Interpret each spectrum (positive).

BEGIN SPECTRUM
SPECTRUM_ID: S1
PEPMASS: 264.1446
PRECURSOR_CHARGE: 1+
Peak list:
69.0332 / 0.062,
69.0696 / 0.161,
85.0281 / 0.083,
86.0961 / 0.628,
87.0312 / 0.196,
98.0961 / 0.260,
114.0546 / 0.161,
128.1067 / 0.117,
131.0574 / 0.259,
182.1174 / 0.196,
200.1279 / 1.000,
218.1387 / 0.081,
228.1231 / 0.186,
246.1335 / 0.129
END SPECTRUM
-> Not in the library, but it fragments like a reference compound (CC(C)(C)C(N)C(=O)OCC(=O)C(O)C(O)C(O)CO) offset by -30.0106 = -CH2O. Likely C11H21NO6, observed as [M+H]+. The formula is firmer than the structure. tR 82 s.
Annotated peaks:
  69.0696 = C5H9+
  85.0281 = C4H5O2+
  86.0961 = C5H12N+
  98.0961 = C6H12N+
  128.1067 = C7H14NO+
  182.1174 = C10H16NO2+
  200.1279 = C10H18NO3+
  218.1387 = C10H20NO4+
  228.1231 = C11H18NO4+
  246.1335 = C11H20NO5+

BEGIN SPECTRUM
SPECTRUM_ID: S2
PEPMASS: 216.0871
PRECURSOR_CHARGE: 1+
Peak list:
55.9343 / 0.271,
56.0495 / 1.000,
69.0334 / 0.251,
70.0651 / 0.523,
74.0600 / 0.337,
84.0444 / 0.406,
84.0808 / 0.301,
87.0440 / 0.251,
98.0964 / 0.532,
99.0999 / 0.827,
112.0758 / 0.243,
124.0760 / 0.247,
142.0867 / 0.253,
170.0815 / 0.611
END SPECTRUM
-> Ion formula C9H14NO5+; adduct and structure open. Confidence 0.91. tR 83 s.
Annotated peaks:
  56.0495 = C3H6N+
  69.0334 = C4H5O+
  70.0651 = C4H8N+
  74.0600 = C3H8NO+
  84.0444 = C4H6NO+
  84.0808 = C5H10N+
  87.0440 = C4H7O2+
  98.0964 = C6H12N+
  112.0758 = C6H10NO+
  124.0760 = C7H10NO+
  142.0867 = C7H12NO2+
  170.0815 = C8H12NO3+

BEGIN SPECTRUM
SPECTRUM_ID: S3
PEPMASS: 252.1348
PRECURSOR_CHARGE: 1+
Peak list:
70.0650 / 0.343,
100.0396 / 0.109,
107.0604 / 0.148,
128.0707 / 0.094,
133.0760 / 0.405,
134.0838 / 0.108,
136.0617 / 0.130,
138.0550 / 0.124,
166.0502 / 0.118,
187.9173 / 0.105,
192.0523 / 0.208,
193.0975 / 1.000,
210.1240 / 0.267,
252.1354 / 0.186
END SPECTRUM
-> Ion formula C12H18N3O3+; adduct and structure open. Another ion of the same compound would help confirm this. Confidence 0.94. tR 84 s.
Annotated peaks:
  70.0650 = C4H8N+
  100.0396 = C4H6NO2+
  107.0604 = C6H7N2+
  128.0707 = C6H10NO2+
  133.0760 = C8H9N2+
  134.0838 = C8H10N2+•
  138.0550 = C7H8NO2+
  166.0502 = C8H8NO3+
  192.0523 = C9H8N2O3+•
  193.0975 = C10H13N2O2+
  210.1240 = C10H16N3O2+
  252.1354 = C12H18N3O3+ precursor

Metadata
Organism or sample type: Burkholderia
Acquired on: Orbitrap ID-X
Sample metadata: medium: M20; method: Orbitrap ID-X LC-MS/MS; extract: methanol pellet extraction
Data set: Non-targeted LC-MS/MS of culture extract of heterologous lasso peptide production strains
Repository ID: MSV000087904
